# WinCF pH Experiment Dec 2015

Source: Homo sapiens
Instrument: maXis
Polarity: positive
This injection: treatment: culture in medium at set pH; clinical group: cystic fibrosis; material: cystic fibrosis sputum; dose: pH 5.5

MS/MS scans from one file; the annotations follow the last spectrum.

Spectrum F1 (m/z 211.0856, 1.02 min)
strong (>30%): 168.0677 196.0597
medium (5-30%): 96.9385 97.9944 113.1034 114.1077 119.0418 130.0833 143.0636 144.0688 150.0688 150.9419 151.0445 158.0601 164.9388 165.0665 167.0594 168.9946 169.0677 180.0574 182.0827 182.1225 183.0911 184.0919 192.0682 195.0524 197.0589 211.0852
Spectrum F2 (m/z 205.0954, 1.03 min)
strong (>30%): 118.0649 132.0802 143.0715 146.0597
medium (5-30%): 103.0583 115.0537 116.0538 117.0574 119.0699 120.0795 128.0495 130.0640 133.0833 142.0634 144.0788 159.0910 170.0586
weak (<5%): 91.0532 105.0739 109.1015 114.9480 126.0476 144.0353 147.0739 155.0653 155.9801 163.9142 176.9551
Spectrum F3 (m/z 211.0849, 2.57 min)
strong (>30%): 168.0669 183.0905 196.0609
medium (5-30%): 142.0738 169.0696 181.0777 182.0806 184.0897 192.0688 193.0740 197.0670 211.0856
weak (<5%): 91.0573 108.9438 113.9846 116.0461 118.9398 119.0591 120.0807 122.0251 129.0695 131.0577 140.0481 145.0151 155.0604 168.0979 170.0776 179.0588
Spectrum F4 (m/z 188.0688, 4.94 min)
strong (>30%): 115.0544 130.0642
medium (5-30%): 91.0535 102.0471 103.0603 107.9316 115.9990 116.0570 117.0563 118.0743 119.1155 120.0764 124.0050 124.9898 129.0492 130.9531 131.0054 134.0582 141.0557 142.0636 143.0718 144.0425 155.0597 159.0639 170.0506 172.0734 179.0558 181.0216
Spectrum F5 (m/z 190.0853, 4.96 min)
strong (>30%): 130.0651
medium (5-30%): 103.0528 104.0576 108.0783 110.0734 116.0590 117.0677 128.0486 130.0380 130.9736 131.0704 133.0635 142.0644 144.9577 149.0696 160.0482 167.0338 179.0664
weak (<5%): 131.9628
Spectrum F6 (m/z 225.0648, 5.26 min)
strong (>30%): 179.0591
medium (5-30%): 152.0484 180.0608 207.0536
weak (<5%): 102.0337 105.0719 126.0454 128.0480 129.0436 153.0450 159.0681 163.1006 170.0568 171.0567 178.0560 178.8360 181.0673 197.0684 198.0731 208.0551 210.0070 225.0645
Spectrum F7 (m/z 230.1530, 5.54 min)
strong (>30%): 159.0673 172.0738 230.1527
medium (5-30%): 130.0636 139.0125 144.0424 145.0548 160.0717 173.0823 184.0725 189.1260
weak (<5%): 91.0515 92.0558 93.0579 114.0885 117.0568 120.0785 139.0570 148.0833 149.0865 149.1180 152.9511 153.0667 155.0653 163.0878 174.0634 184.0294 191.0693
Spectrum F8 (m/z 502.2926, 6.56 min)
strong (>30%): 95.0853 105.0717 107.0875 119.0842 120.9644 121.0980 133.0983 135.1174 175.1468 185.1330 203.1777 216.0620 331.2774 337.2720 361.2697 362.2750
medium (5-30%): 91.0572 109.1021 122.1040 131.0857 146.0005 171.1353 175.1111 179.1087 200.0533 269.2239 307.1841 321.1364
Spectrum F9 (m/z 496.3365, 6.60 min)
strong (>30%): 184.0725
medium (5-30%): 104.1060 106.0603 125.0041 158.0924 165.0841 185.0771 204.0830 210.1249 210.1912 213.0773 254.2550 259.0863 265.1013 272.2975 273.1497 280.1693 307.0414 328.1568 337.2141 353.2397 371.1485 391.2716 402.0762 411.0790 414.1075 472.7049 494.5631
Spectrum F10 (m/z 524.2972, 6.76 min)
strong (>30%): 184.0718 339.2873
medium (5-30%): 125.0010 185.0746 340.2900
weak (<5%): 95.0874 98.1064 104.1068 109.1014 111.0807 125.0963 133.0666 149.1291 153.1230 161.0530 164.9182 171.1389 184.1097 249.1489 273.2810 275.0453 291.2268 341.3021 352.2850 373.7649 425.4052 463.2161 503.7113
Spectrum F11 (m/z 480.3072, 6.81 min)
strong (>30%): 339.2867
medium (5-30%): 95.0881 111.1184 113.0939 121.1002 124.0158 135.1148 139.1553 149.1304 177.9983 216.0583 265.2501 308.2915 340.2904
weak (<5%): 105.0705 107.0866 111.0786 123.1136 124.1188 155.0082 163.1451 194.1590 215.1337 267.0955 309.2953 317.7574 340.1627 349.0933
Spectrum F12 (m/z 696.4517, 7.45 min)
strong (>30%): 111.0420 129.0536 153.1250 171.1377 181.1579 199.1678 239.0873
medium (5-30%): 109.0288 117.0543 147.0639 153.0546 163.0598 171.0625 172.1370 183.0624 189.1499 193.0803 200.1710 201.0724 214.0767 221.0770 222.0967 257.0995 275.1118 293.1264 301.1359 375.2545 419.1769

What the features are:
F1 (211.0856): Likely formula C13H10N2O ([M+H]+, ion C13H11N2O+).
Peak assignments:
- 158.0601 C10H8NO+ (C3H3N lost)
- 167.0594 C11H7N2+ (C2H4O lost)
- 168.0677 C11H8N2+•
- 182.0827 C12H10N2+•
- 183.0911 C12H11N2+ (CO lost)
- 211.0852 precursor
Chance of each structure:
- Pyocyanin, C[n+]1c2ccccc2nc2c([O-])cccc21 as [M+H]+: 0.35
- C[n+]1c2ccccc2nc2cc(O)ccc21 as [M]+: 0.18
- 1-Methoxyphenazine, COc1cccc2nc3ccccc3nc12 as [M+H]+: 0.08
- not listed: 0.39
F2 (205.0954): Tryptophan, C11H12N2O2, [M+H]+, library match (level 2). SMILES NC(Cc1c[nH]c2ccccc12)C(=O)O. Belongs to Indoles and derivatives.
Peak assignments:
- 91.0532 C7H7+ (C4H6N2O2 lost)
- 115.0537 C9H7+ (C2H6N2O2 lost)
- 117.0574 C8H7N+•
- 118.0649 C8H8N+ (piece *c1c[nH]c2ccccc12)
- 128.0495 C9H6N+ (C2H7NO2 lost)
- 130.0640 C9H8N+ indolylmethyl (quinolinium)
- 132.0802 C9H10N+ (piece *Cc1c[nH]c2ccccc12)
- 143.0715 C10H9N+•
- 146.0597 C9H8NO+ (C2H5NO lost)
- 159.0910 C10H11N2+ tryptophan immonium
- 170.0586 C11H8NO+ (H2O + NH3 lost)
F3 (211.0849): Level 3: C13H10N2O | [M+H]+ | Pyocyanin or isomer | Cn1c2cccc(=O)c-2nc2ccccc21. Belongs to Organoheterocyclic compounds > Diazanaphthalenes.
Peak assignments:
- 140.0481 C10H6N+ (C3H5NO lost)
- 168.0669 C11H8N2+•
- 183.0905 C12H11N2+ (CO lost)
- 193.0740 C13H9N2+ (H2O lost)
- 196.0609 C12H8N2O+•
- 211.0856 precursor
F4 (188.0688): The ion is C11H10NO2+. Confidence 0.98.
Peak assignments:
- 91.0535 C7H7+ (C4H3NO2 lost)
- 102.0471 C8H6+•
- 115.0544 C9H7+ (C2H3NO2 lost)
- 117.0563 C8H7N+•
- 130.0642 C9H8N+ (C2H2O2 lost)
- 142.0636 C10H8N+ (CH2O2 lost)
- 143.0718 C10H9N+•
F5 (190.0853): Likely formula C11H11NO2 ([M+H]+, ion C11H12NO2+). Confidence 0.93.
Peak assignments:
- 103.0528 C8H7+ (C3H5NO2 lost)
- 128.0486 C9H6N+ (C2H6O2 lost)
- 130.0651 C9H8N+ (C2H4O2 lost)
- 133.0635 C9H9O+ (C2H3NO lost)
- 142.0644 C10H8N+ (CH4O2 lost)
F6 (225.0648): Putatively phenazine-1-carboxylic acid (C13H8N2O2, [M+H]+): O=C(O)c1cccc2nc3ccccc3nc12. Belongs to Diazanaphthalenes.
Peak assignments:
- 102.0337 C7H4N+ (C6H5NO2 lost)
- 128.0480 C9H6N+ (C4H3NO2 lost)
- 129.0436 C8H5N2+ (C5H4O2 lost)
- 152.0484 C11H6N+ (C2H3NO2 lost)
- 179.0591 C12H7N2+ (CH2O2 lost)
- 207.0536 C13H7N2O+ (H2O lost)
- 225.0645 precursor
F7 (230.1530): Likely formula C15H19NO ([M+H]+, ion C15H20NO+). Class: Quinolines and derivatives.
Peak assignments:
- 130.0636 C9H8N+ (C6H12O lost)
- 159.0673 C10H9NO+•
- 172.0738 C11H10NO+ (C4H10 lost)
- 189.1260 C13H17O+ (C2H3N lost)
- 230.1527 precursor
Chance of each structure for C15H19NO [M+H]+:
- 2-hexyl-1H-quinolin-4-one, CCCCCCc1cc(=O)c2ccccc2[nH]1 (in silico): 0.11
- CC(C)CCCc1cc(=O)c2ccccc2[nH]1 (in silico): 0.04
- not listed: 0.85
F8 (502.2926): LPE 20:4, C25H44NO7P, [M+H]+; lysophosphatidylethanolamine by its class-specific fragments.
Peak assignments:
- 95.0853 C7H11+
- 119.0842 C9H11+
- 131.0857 C10H11+
- 135.1174 C10H15+
- 146.0005 C4H5NO3P+
- 175.1111 C12H15O+
- 175.1468 C13H19+
- 185.1330 C14H17+
- 203.1777 C15H23+
- 216.0620 C5H15NO6P+
- 269.2239 C20H29+
- 337.2720 C21H37O3+ (C4H8NO4P lost)
- 361.2697 C23H37O3+ (C2H8NO4P lost)
F9 (496.3365): Fragments are those of a lysophosphatidylcholine. Mass fits LPC 16:0, C24H50NO7P, as [M+H]+.
Peak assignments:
- 104.1060 C5H14NO+
- 184.0725 C5H15NO4P+
- 210.1249 C8H21NO3P+
- 337.2141 C16H34O5P+ (C8H17NO2 lost)
F10 (524.2972): [M+H]+ of LPS 18:1, C24H46NO9P.
Peak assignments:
- 184.0718 C5H15NO4P+
- 339.2873 C21H39O3+ (C3H8NO6P lost)
- 341.3021 C21H41O3+ (C3H6NO6P lost)
- 352.2850 C21H38NO3+ (C3H9O6P lost)
F11 (480.3072): LPE 18:1, C23H46NO7P, [M+H]+; lysophosphatidylethanolamine by its class-specific fragments.
Peak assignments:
- 121.1002 C9H13+
- 124.0158 C2H7NO3P+
- 265.2501 C18H33O+
- 308.2915 C20H38NO+ (C3H9O6P lost)
- 339.2867 C21H39O3+ (C2H8NO4P lost)
F12 (696.4517): The ion is C34H66NO13+.
Peak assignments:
- 109.0288 C6H5O2+
- 117.0543 C5H9O3+
- 129.0536 C6H9O3+
- 147.0639 C6H11O4+
- 153.0546 C8H9O3+
- 163.0598 C6H11O5+
- 171.1377 C10H19O2+
- 181.1579 C12H21O+
- 189.1499 C13H19N+•
- 199.1678 C12H23O2+
- 214.0767 C17H10+•
- 222.0967 C8H16NO6+
- 257.0995 C12H17O6+
- 275.1118 C12H19O7+
- 293.1264 C15H19NO5+•
- 375.2545 C26H33NO+•
- 419.1769 C15H31O13+
